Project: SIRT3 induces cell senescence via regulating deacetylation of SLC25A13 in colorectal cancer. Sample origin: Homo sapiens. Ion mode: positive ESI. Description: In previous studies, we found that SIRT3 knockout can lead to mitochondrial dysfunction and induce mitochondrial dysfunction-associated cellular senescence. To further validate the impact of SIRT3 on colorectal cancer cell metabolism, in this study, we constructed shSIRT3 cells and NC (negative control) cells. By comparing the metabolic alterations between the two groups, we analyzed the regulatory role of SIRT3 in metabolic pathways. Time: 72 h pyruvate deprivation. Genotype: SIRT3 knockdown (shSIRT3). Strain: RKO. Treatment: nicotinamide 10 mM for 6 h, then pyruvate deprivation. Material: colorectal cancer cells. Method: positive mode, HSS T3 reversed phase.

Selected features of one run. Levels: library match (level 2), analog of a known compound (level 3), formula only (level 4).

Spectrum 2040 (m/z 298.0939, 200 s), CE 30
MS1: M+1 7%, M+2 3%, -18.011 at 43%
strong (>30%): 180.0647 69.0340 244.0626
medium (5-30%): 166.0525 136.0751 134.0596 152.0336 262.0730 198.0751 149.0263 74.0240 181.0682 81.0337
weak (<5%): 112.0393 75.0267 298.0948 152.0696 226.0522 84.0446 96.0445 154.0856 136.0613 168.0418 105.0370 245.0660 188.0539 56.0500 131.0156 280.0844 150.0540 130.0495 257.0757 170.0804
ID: Ion C10H20NO7S+, likely [M+H]+ of C10H19NO7S; structure open. Likely class: Carboxylic acids and derivatives. Confidence 0.78.

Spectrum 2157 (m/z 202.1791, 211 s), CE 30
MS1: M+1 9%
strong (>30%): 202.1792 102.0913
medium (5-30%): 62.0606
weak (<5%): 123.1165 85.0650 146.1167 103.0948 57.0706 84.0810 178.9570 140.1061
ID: Characteristic ions: 84.0810 tetrahydropyridinium (piperidine type). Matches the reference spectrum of 4-Hydroxy-1-(2-hydroxyethyl)-2,2,6,6-tetramethylpiperidine. Formula C11H23NO2, ion [M+H]+, structure C1C(O)CC(C)(C)N(CCO)C1(C)C.

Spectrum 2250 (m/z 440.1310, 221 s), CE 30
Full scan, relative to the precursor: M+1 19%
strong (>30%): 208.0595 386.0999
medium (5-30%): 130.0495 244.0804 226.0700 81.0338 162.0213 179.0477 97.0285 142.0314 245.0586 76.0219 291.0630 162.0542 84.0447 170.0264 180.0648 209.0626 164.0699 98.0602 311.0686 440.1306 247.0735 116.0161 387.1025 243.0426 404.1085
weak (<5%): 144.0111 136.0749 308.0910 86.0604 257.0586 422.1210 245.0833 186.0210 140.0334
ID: Fragments: 386.0999 C15H20N3O7S+, 244.0804 C10H14NO6+, 208.0595 C10H10NO4+, 130.0495 C5H8NO3+. Ion C15H26N3O10S+, likely [M+H]+ of C15H25N3O10S; structure open. Likely class: Carboxylic acids and derivatives. Confidence 0.96.
Candidates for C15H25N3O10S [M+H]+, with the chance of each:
- 5% O=C(O)CNC(=O)C(CS)NC(=O)CCC(NCC1(O)OCC(O)C1O)C(=O)O (in silico)
- 4% O=CC(NC(CCC(=O)NC(CS)C(=O)NCC(=O)O)C(=O)O)C(O)C(O)CO (in silico)
- 3% O=CC(O)C(O)C(O)CNC(CCC(=O)NC(CS)C(=O)NCC(=O)O)C(=O)O (in silico)
- 88% other

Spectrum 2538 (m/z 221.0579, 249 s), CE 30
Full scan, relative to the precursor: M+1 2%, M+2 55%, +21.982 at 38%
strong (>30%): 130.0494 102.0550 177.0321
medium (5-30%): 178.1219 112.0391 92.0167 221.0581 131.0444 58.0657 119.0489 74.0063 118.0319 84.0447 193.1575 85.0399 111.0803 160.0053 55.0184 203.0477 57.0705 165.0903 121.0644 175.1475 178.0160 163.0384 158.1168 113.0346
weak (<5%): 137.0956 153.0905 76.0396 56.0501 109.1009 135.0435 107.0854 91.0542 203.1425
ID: Ion formula probably C7H13N2O4S+. Likely class: Carboxylic acids and derivatives. Confidence 0.88.

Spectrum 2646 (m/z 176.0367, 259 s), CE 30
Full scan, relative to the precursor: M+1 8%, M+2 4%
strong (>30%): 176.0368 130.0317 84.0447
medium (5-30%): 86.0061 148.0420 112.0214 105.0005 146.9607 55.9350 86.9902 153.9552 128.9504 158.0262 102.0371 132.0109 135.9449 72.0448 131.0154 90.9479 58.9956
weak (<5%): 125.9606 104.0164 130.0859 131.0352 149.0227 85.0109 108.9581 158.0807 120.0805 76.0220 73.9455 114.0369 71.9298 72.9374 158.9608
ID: Composition C6H10NO3S+; not identified further. Likely class: Carboxylic acids and derivatives. Confidence 1.00.

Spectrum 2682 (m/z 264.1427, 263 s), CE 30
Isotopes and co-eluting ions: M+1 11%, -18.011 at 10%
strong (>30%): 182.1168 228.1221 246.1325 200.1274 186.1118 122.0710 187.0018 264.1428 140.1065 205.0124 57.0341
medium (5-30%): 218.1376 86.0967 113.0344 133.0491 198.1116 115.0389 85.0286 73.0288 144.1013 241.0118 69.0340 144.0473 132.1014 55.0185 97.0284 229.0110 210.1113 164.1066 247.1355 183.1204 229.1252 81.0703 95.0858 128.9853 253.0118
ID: Fragment formulas: 246.1325 C11H20NO5+, 228.1221 C11H18NO4+, 200.1274 C10H18NO3+, 182.1168 C10H16NO2+. Ion C11H22NO6+, likely [M+H]+ of C11H21NO6; structure open. Confidence 0.98.
Candidates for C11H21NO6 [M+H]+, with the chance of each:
- 25% CC(C)CC(NCC(=O)C(O)C(O)CO)C(=O)O
- 5% CC(C)CC(N)C(=O)C(=O)C(O)C(O)C(O)CO
- 3% CCC(C)C(NCC(=O)C(O)C(O)CO)C(=O)O
- 3% CC(C)CC(NC(C=O)C(O)C(O)CO)C(=O)O (in silico)
- 64% other

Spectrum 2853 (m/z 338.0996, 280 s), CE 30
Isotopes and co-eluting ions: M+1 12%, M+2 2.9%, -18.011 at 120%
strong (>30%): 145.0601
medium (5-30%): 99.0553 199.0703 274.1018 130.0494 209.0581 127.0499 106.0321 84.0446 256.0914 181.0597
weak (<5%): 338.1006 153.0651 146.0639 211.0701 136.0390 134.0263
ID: Ion C11H20N3O7S+, likely [M+H]+ of C11H19N3O7S; structure open. Likely class: Carboxylic acids and derivatives. Confidence 1.00.

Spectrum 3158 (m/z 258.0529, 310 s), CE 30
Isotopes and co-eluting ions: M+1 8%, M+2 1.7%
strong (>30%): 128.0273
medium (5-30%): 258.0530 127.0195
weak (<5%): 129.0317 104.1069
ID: Ion formula probably C9H12N3O4S+. Confidence 0.68.

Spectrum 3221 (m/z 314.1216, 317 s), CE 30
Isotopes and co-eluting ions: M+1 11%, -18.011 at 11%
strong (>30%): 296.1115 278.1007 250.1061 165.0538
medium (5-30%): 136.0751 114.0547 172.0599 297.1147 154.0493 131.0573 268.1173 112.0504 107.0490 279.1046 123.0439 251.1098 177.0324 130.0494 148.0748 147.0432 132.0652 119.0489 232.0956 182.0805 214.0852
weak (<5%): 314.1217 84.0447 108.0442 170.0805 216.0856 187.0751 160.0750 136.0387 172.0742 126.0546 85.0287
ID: Assigned ions: 296.1115 C14H18NO6+, 250.1061 C13H16NO4+, 165.0538 C9H9O3+, 136.0751 C8H10NO+. Ion C14H20NO7+, likely [M+H]+ of C14H19NO7; structure open. Likely class: Carboxylic acids and derivatives. Confidence 0.98.
Candidates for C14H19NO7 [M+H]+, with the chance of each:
- 13% O=C(O)C(Cc1ccc(O)cc1)NCC1(O)OCC(O)C1O (in silico)
- 6% O=C(O)C(Cc1ccc(O)cc1)NCC(=O)C(O)C(O)CO (in silico)
- 81% other

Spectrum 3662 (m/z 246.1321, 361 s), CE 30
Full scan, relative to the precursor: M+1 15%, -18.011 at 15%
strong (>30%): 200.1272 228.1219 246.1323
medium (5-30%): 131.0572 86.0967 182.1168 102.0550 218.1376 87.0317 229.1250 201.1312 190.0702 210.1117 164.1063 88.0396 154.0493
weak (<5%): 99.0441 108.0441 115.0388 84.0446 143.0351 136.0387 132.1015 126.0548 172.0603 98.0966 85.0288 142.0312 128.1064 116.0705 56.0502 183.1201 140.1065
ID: Composition C11H20NO5+; not identified further. Likely class: Carboxylic acids and derivatives. Confidence 1.00.

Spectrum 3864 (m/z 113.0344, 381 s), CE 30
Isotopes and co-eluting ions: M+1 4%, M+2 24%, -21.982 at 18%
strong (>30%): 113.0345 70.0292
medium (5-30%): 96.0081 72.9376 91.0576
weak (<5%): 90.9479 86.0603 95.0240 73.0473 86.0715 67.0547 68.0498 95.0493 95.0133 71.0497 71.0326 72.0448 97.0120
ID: Level 2: Uracil | C4H4N2O2 | [M+H]+ | O=c1cc[nH]c(=O)[nH]1. Belongs to Organoheterocyclic compounds / Diazines.

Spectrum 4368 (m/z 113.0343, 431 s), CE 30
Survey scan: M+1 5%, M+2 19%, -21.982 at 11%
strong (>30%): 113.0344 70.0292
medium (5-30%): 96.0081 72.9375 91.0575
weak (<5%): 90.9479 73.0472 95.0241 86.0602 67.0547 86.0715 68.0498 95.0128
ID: Level 2: Uracil | C4H4N2O2 | [M+H]+ | O=c1cc[nH]c(=O)[nH]1. (Organoheterocyclic compounds > Diazines)

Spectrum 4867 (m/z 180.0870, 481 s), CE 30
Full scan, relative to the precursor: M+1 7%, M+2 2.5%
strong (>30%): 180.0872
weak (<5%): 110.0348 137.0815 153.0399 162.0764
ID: Ion C7H10N5O+, likely [M+H]+ of C7H9N5O; structure open. Confidence 0.99.
Candidates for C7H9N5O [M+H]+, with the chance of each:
- 34% CN(C)c1nc2nc[nH]c2c(=O)[nH]1
- 9% N2-Ethyl-guanine, CCNc1nc2nc[nH]c2c(=O)[nH]1
- 57% other

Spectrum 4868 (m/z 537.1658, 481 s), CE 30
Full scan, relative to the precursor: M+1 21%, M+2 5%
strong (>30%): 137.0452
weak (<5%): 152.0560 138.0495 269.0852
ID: Composition C20H25N8O10+; not identified further. Confidence 0.99.
Candidates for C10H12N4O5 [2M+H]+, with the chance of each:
- 30% Inosine, O=c1nc[nH]c2c1ncn2C1OC(CO)C(O)C1O
- 5% Allopurinol riboside, OCC1OC(n2ncc3c(O)ncnc32)C(O)C1O
- 65% other

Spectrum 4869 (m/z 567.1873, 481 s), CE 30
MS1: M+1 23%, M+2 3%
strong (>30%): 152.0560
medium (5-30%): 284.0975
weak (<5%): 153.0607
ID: Composition C20H27N10O10+; not identified further. Confidence 0.94.
Candidates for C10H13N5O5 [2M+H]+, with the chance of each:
- 26% Guanosine, Nc1nc2c(ncn2C2OC(CO)C(O)C2O)c(=O)[nH]1
- 5% Crotonoside, Nc1nc(O)nc2c1ncn2C1OC(CO)C(O)C1O
- 4% 9-pentofuranosyl-9H-purin-6-amine 1-oxide, N=c1c2ncn(C3OC(CO)C(O)C3O)c2ncn1O
- 65% other

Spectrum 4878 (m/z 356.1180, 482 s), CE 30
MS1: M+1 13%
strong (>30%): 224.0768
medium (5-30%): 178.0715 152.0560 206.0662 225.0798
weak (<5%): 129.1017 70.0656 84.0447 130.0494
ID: Ion C13H18N5O7+, likely [M+H]+ of C13H17N5O7; structure open. Likely class: Purine nucleosides. Confidence 0.95.
Candidates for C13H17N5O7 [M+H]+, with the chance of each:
- 39% CC(Nc1nc(O)c2ncn(C3OC(CO)C(O)C3O)c2n1)C(=O)O
- 4% CC(C(=O)O)C12N=CN(C3OC(CO)C(O)C3O)C1=NC(=N)NC2=O
- 57% other

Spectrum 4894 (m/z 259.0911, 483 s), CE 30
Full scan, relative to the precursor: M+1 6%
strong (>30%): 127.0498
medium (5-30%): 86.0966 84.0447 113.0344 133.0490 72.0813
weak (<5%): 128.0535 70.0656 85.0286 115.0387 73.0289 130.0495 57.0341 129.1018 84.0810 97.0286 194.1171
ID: C10H14N2O6, [M+H]+: 5-Methyluridine or an isomer (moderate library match). [nH]1c(=O)c(C)cn(C2OC(CO)C(O)C2O)c1=O. (Pyrimidine nucleosides)

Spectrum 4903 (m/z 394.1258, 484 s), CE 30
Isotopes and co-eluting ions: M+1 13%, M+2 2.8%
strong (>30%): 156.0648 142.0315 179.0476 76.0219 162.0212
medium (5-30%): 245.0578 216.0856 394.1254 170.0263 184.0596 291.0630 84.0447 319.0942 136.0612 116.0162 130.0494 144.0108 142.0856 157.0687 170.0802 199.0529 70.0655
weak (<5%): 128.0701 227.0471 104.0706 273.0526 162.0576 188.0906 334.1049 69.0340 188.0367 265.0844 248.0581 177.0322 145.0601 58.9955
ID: Level 3: related to the [M+H]+ ion of a known compound, CC(NC(CCC(=O)NC(CS)C(=O)NCC(=O)O)C(=O)O)C(=O)O, with +CH2 (+14.0157 Da). (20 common, 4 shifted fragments) Formula C14H23N3O8S, [M+H]+. Suggests one more CH2 (methylated form or homolog). The link is tentative.
